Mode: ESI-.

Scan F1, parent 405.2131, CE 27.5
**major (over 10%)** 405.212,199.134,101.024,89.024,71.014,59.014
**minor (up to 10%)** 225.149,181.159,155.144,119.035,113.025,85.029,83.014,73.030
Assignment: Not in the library, but it fragments like a known compound (CC(CCC1C(C(=O)O)=CC(=O)CC1(C)C)OC1OC(CO)C(O)C(O)C1O) offset by +4.0313 = +H4. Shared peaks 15, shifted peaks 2. That gives C19H34O9 ([M-H]-). Treat the relationship as a lead only.
Peaks: 59.014 C2H3O2- | 71.014 C3H3O2- | 73.030 C3H5O2- | 83.014 C4H3O2- | 85.029 C4H5O2- | 89.024 C3H5O3- | 101.024 C4H5O3- | 113.025 C5H5O3- | 119.035 C4H7O4- | 181.159 C12H21O- | 225.149 C13H21O3- (C6H12O6 lost) | 405.212 C19H33O9- precursor

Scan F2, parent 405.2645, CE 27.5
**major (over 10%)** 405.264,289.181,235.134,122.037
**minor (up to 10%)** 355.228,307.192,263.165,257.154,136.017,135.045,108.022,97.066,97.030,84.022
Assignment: C24H37O5-; most likely C24H38O5 as [M-H]-. No structure assigned.
Peaks: 97.030 C5H5O2- | 97.066 C6H9O- | 108.022 C6H4O2-• | 122.037 C7H6O2-• | 135.045 C8H7O2- | 136.017 C7H4O3-• | 235.134 C14H19O3- (C10H18O2 lost) | 263.165 C16H23O3- (C8H14O2 lost) | 289.181 C18H25O3- (C6H12O2 lost) | 307.192 C18H27O4- (C6H10O lost) | 355.228 C23H31O3- (CH6O2 lost) | 405.264 C24H37O5- precursor

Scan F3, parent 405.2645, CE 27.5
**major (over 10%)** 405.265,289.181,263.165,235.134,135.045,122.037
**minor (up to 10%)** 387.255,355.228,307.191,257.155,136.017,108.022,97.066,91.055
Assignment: C24H37O5-; most likely C24H38O5 as [M-H]-. No structure assigned.
Peaks: 91.055 C7H7- | 97.066 C6H9O- | 108.022 C6H4O2-• | 122.037 C7H6O2-• | 135.045 C8H7O2- | 136.017 C7H4O3-• | 235.134 C14H19O3- (C10H18O2 lost) | 257.155 C17H21O2- (C7H16O3 lost) | 263.165 C16H23O3- (C8H14O2 lost) | 289.181 C18H25O3- (C6H12O2 lost) | 307.191 C18H27O4- (C6H10O lost) | 355.228 C23H31O3- (CH6O2 lost) | 387.255 C24H35O4- (H2O lost) | 405.265 C24H37O5- precursor

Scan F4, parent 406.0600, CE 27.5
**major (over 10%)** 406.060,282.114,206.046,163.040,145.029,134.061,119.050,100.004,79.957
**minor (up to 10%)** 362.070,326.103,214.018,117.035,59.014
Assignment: C18H16NO8S-; most likely C18H17NO8S as [M-H]-. No structure assigned.
Peaks: 59.014 C2H3O2- | 100.004 C3H2NO3- | 117.035 C8H5O- | 119.050 C8H7O- | 134.061 C8H8NO- | 145.029 C9H5O2- | 163.040 C9H7O3- | 206.046 C10H8NO4- | 214.018 C8H8NO4S- (C10H8O4 lost) | 282.114 C17H16NO3- (CO5S lost) | 362.070 C17H16NO6S- (CO2 lost) | 406.060 C18H16NO8S- precursor
Ranked candidates for C18H17NO8S [M-H]-: O=C(C=Cc1ccc(O)cc1)NC(Cc1ccc(OS(=O)(=O)O)cc1)C(=O)O (in silico) 0.09 | O=C(C=Cc1ccc(OS(=O)(=O)O)cc1)NC(Cc1ccc(O)cc1)C(=O)O (in silico) 0.05 | something else 0.86

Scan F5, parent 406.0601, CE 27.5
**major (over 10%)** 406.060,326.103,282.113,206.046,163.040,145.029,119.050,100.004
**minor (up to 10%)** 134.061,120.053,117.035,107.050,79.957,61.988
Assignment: C18H16NO8S-; most likely C18H17NO8S as [M-H]-. No structure assigned.
Peaks: 100.004 C3H2NO3- | 107.050 C7H7O- | 117.035 C8H5O- | 119.050 C8H7O- | 134.061 C8H8NO- | 145.029 C9H5O2- | 163.040 C9H7O3- | 206.046 C10H8NO4- | 282.113 C17H16NO3- (CO5S lost) | 326.103 C18H16NO5- (SO3 lost) | 406.060 C18H16NO8S- precursor
Ranked candidates for C18H17NO8S [M-H]-: O=C(C=Cc1ccc(O)cc1)NC(Cc1ccc(OS(=O)(=O)O)cc1)C(=O)O (in silico) 0.09 | O=C(C=Cc1ccc(OS(=O)(=O)O)cc1)NC(Cc1ccc(O)cc1)C(=O)O (in silico) 0.05 | something else 0.86

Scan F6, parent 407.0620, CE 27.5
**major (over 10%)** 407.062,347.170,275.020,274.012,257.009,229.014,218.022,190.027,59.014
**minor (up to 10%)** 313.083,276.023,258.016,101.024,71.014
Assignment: C18H15O11-; most likely C18H16O11 as [M-H]-. No structure assigned.
Peaks: 59.014 C2H3O2- | 71.014 C3H3O2- | 101.024 C4H5O3- | 190.027 C10H6O4-• | 218.022 C11H6O5-• | 275.020 C13H7O7- (C5H8O4 lost) | 407.062 C18H15O11- precursor

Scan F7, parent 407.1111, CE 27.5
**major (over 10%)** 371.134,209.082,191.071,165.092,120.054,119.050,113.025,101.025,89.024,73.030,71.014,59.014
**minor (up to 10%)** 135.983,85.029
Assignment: C17H24ClO9-; most likely C17H24O9 as [M+Cl]-. No structure assigned.
Peaks: 59.014 C2H3O2- | 71.014 C3H3O2- | 73.030 C3H5O2- | 85.029 C4H5O2- | 89.024 C3H5O3- | 101.025 C4H5O3- | 113.025 C5H5O3- | 119.050 C8H7O- | 165.092 C10H13O2- | 191.071 C11H11O3- | 209.082 C11H13O4- (C6H11ClO5 lost) | 371.134 C17H23O9- (HCl lost)

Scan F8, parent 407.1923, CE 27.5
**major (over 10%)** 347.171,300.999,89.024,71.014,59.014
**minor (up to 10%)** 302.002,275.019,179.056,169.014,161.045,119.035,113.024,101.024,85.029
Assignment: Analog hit: 2-(hydroxymethyl)-6-[[(1R,4S)-2,2,4-trimethyl-3-oxabicyclo[2.2.2]octan-5-yl]oxy]oxane-3,4,5-triol | CC1(C)OC2(C)CCC1CC2OC1OC(CO)C(O)C(O)C1O | [M+CH3COO]- | delta +15.9949 | +O. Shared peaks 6, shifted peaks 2. So [M+CH3COO]- of C16H28O8. Treat the relationship as a lead only.
Peaks: 59.014 C2H3O2- | 71.014 C3H3O2- | 85.029 C4H5O2- | 89.024 C3H5O3- | 101.024 C4H5O3- | 113.024 C5H5O3- | 161.045 C6H9O5- | 347.171 C16H27O8- (C2H4O2 lost)

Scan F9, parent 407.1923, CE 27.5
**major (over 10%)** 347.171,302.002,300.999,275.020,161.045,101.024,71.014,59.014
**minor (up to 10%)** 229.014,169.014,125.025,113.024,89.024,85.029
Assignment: Ion formula C18H31O10-; adduct and structure open.
Peaks: 59.014 C2H3O2- | 71.014 C3H3O2- | 85.029 C4H5O2- | 89.024 C3H5O3- | 101.024 C4H5O3- | 113.024 C5H5O3- | 125.025 C6H5O3- | 161.045 C6H9O5- | 169.014 C7H5O5- | 347.171 C16H27O8- (C2H4O2 lost)

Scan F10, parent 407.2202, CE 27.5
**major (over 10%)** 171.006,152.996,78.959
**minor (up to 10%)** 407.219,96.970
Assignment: Lipid LPA 16:1 (C19H37O7P, [M-H]-); chains and positions are not fixed.
Peaks: 78.959 O3P- | 96.970 H2O4P- | 152.996 C3H6O5P- | 171.006 C3H8O6P- | 407.219 C19H36O7P- precursor

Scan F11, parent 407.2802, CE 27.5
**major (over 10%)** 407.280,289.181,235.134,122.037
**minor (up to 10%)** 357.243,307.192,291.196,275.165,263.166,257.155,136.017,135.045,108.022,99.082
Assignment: C24H39O5-; most likely C24H40O5 as [M-H]-. No structure assigned.
Peaks: 99.082 C6H11O- | 108.022 C6H4O2-• | 122.037 C7H6O2-• | 135.045 C8H7O2- | 136.017 C7H4O3-• | 235.134 C14H19O3- (C10H20O2 lost) | 263.166 C16H23O3- (C8H16O2 lost) | 275.165 C17H23O3- (C7H16O2 lost) | 289.181 C18H25O3- (C6H14O2 lost) | 291.196 C18H27O3- (C6H12O2 lost) | 307.192 C18H27O4- (C6H12O lost) | 357.243 C23H33O3- (CH6O2 lost) | 407.280 C24H39O5- precursor

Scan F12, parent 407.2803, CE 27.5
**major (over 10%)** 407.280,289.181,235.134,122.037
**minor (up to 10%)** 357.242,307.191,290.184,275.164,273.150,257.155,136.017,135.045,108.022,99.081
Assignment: C24H39O5-; most likely C24H40O5 as [M-H]-. No structure assigned.
Peaks: 99.081 C6H11O- | 108.022 C6H4O2-• | 122.037 C7H6O2-• | 135.045 C8H7O2- | 136.017 C7H4O3-• | 235.134 C14H19O3- (C10H20O2 lost) | 289.181 C18H25O3- (C6H14O2 lost) | 307.191 C18H27O4- (C6H12O lost) | 407.280 C24H39O5- precursor

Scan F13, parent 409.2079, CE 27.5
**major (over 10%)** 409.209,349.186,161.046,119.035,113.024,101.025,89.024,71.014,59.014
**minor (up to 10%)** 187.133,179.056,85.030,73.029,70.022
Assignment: Ion formula C18H33O10-; adduct and structure open.
Peaks: 59.014 C2H3O2- | 71.014 C3H3O2- | 73.029 C3H5O2- | 85.030 C4H5O2- | 89.024 C3H5O3- | 101.025 C4H5O3- | 113.024 C5H5O3- | 119.035 C4H7O4- | 161.046 C6H9O5- | 179.056 C6H11O6- | 187.133 C10H19O3- | 349.186 C16H29O8- (C2H4O2 lost) | 409.209 C18H33O10- precursor

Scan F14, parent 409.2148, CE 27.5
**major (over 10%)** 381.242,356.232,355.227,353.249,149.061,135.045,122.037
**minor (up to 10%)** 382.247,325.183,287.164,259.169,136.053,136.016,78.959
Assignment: Not annotated.

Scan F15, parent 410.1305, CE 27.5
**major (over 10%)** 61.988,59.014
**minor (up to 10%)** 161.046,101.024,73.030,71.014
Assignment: The ion is best explained as C15H24NO12-.
Peaks: 59.014 C2H3O2- | 71.014 C3H3O2- | 73.030 C3H5O2- | 101.024 C4H5O3-

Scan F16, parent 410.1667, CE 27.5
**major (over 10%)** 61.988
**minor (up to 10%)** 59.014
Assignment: Level 4: C16H28NO11-.
Peaks: 59.014 C2H3O2-

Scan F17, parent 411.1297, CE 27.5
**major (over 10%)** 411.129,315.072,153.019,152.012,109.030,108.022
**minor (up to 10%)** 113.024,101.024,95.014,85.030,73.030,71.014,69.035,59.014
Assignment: C19H23O10-; most likely C19H24O10 as [M-H]-. No structure assigned.
Peaks: 59.014 C2H3O2- | 71.014 C3H3O2- | 85.030 C4H5O2- | 101.024 C4H5O3- | 108.022 C6H4O2-• | 109.030 C6H5O2- | 152.012 C7H4O4-• | 153.019 C7H5O4- | 315.072 C13H15O9- (C6H8O lost) | 411.129 C19H23O10- precursor

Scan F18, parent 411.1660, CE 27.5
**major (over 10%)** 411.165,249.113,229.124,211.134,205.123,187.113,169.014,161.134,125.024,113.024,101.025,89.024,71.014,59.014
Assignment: C20H27O9-; most likely C20H28O9 as [M-H]-. No structure assigned.
Peaks: 59.014 C2H3O2- | 71.014 C3H3O2- | 89.024 C3H5O3- | 101.025 C4H5O3- | 113.024 C5H5O3- | 125.024 C6H5O3- | 161.134 C12H17- | 169.014 C7H5O5- | 187.113 C13H15O- | 205.123 C13H17O2- | 211.134 C12H19O3- | 229.124 C15H17O2- (C5H10O7 lost) | 249.113 C14H17O4- (C6H10O5 lost) | 411.165 C20H27O9- precursor

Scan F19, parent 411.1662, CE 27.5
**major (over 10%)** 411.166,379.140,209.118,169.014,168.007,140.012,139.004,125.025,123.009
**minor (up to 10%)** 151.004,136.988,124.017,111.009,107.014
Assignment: C20H27O9-; most likely C20H28O9 as [M-H]-. No structure assigned.
Peaks: 111.009 C5H3O3- | 124.017 C6H4O3-• | 125.025 C6H5O3- | 140.012 C6H4O4-• | 168.007 C7H4O5-• | 169.014 C7H5O5- | 209.118 C12H17O3- | 379.140 C19H23O8- (CH4O lost) | 411.166 C20H27O9- precursor

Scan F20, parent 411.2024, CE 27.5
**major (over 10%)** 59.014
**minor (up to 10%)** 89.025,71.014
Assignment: C21H31O8-; most likely C21H32O8 as [M-H]-. No structure assigned.
Peaks: 59.014 C2H3O2-
Ranked candidates for C21H32O8 [M-H]-: CC(=O)OCC1OC(OC(C)C=CC2C(C)=CC(=O)CC2(C)C)C(O)C(O)C1O 0.29 | CC(=O)OC1C(OC(C)C=CC2C(C)=CC(=O)CC2(C)C)OC(CO)C(O)C1O (in silico) 0.03 | something else 0.68

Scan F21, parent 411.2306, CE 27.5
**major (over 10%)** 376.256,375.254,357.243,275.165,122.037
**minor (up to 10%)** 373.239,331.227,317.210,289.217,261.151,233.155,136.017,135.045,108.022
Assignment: C23H36ClO4-; most likely C23H36O4 as [M+Cl]-. No structure assigned.
Peaks: 122.037 C7H6O2-• | 135.045 C8H7O2- | 261.151 C16H21O3- (C7H15ClO lost) | 275.165 C17H23O3- (C6H13ClO lost) | 357.243 C23H33O3- (H3ClO lost) | 375.254 C23H35O4- (HCl lost)

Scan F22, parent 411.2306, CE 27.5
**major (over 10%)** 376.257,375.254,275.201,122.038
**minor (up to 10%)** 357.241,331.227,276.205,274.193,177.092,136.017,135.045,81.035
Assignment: C23H36ClO4-; most likely C23H36O4 as [M+Cl]-. No structure assigned.
Peaks: 81.035 C5H5O- | 122.038 C7H6O2-• | 135.045 C8H7O2- | 275.201 C18H27O2- (C5H9ClO2 lost) | 375.254 C23H35O4- (HCl lost)

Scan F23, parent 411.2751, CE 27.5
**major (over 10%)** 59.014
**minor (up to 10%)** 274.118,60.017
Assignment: C23H39O6-; most likely C23H40O6 as [M-H]-. No structure assigned.
Peaks: 59.014 C2H3O2-

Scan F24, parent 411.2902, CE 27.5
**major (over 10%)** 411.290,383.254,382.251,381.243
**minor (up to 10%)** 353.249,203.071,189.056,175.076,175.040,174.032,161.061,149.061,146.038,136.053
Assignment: C27H39O3-; most likely C27H40O3 as [M-H]-. No structure assigned.
Peaks: 149.061 C9H9O2- | 161.061 C10H9O2- | 175.076 C11H11O2- | 189.056 C11H9O3- | 203.071 C12H11O3- | 353.249 C24H33O2- (C3H6O lost) | 381.243 C25H33O3- (C2H6 lost) | 382.251 C25H34O3-• | 411.290 C27H39O3- precursor

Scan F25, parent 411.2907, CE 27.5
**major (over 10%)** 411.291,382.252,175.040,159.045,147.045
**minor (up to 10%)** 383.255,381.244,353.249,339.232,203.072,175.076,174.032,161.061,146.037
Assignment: C27H39O3-; most likely C27H40O3 as [M-H]-. No structure assigned.
Peaks: 146.037 C9H6O2-• | 147.045 C9H7O2- | 159.045 C10H7O2- | 161.061 C10H9O2- | 174.032 C10H6O3-• | 175.040 C10H7O3- | 175.076 C11H11O2- | 203.072 C12H11O3- | 339.232 C23H31O2- (C4H8O lost) | 353.249 C24H33O2- (C3H6O lost) | 381.244 C25H33O3- (C2H6 lost) | 382.252 C25H34O3-• | 411.291 C27H39O3- precursor

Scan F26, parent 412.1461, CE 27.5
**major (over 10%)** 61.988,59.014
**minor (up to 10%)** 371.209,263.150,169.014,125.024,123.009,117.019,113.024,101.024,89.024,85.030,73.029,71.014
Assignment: Formula only (level 4): ion C15H26NO12-; adduct uncertain.
Peaks: 59.014 C2H3O2- | 71.014 C3H3O2- | 101.024 C4H5O3-

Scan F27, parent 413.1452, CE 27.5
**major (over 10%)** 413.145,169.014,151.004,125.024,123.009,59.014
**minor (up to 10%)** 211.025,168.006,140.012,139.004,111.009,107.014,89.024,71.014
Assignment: C19H25O10-; most likely C19H26O10 as [M-H]-. No structure assigned.
Peaks: 59.014 C2H3O2- | 71.014 C3H3O2- | 89.024 C3H5O3- | 111.009 C5H3O3- | 125.024 C6H5O3- | 140.012 C6H4O4-• | 168.006 C7H4O5-• | 169.014 C7H5O5- | 211.025 C9H7O6- | 413.145 C19H25O10- precursor
Ranked candidates for C19H26O10 [M-H]-: CCC=CCCOC1OC(COC(=O)c2cc(O)c(O)c(O)c2)C(O)C(O)C1O (in silico) 0.14 | something else 0.86

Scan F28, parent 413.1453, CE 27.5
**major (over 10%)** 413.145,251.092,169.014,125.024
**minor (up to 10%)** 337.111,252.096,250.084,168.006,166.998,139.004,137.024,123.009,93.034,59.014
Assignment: C19H25O10-; most likely C19H26O10 as [M-H]-. No structure assigned.
Peaks: 59.014 C2H3O2- | 125.024 C6H5O3- | 137.024 C7H5O3- | 169.014 C7H5O5- | 250.084 C13H14O5-• | 251.092 C13H15O5- (C6H10O5 lost) | 413.145 C19H25O10- precursor

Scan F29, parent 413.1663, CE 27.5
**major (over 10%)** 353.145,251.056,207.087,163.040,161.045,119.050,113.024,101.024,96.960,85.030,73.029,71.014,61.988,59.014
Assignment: Ion formula C16H29O12-; adduct and structure open. Likely class: Organooxygen compounds.
Peaks: 59.014 C2H3O2- | 71.014 C3H3O2- | 73.029 C3H5O2- | 85.030 C4H5O2- | 101.024 C4H5O3- | 113.024 C5H5O3- | 119.050 C8H7O- | 161.045 C6H9O5- | 163.040 C9H7O3- | 207.087 C8H15O6- | 353.145 C14H25O10- (C2H4O2 lost)

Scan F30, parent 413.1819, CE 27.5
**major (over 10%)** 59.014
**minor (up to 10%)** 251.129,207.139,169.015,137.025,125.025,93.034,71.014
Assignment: Ion formula C20H29O9-; adduct and structure open.
Peaks: 59.014 C2H3O2-

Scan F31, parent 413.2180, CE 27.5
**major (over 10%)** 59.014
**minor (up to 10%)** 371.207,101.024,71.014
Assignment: Ion formula C21H33O8-; adduct and structure open.
Peaks: 59.014 C2H3O2- | 71.014 C3H3O2-

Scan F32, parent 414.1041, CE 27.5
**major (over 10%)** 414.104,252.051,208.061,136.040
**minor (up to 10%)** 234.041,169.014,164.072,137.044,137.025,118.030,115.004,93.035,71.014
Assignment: C17H20NO11-; most likely C17H21NO11 as [M-H]-. No structure assigned. Likely class: Carboxylic acids and derivatives.
Peaks: 71.014 C3H3O2- | 93.035 C6H5O- | 115.004 C4H3O4- | 118.030 C7H4NO- | 136.040 C7H6NO2- | 137.025 C7H5O3- | 164.072 C9H10NO2- | 208.061 C10H10NO4- | 252.051 C11H10NO6- (C6H10O5 lost) | 414.104 C17H20NO11- precursor
Ranked candidates for C17H21NO11 [M-H]-: O=C(O)CC(NC(=O)c1ccccc1OC1OC(CO)C(O)C(O)C1O)C(=O)O (in silico) 0.22 | something else 0.78

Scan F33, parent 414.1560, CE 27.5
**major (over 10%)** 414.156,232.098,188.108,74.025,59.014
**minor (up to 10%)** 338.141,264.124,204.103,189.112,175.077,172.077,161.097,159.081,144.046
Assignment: Best ion formula, uncertain: C22H24NO7-.
Peaks: 59.014 C2H3O2- | 74.025 C2H4NO2- | 144.046 C9H6NO- | 159.081 C11H11O- | 161.097 C11H13O- | 172.077 C11H10NO- | 175.077 C11H11O2- | 188.108 C12H14NO- | 204.103 C12H14NO2- | 232.098 C13H14NO3- (C9H10O4 lost) | 264.124 C14H18NO4- (C8H6O3 lost) | 338.141 C20H20NO4- (C2H4O3 lost) | 414.156 C22H24NO7- precursor

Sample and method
Study organism: Toxicodendron succedaneum
Instrument: Q Exactive
Title: Reference metabolome of Toxicodendron succedaneum, several tissues, redundant spectra removed
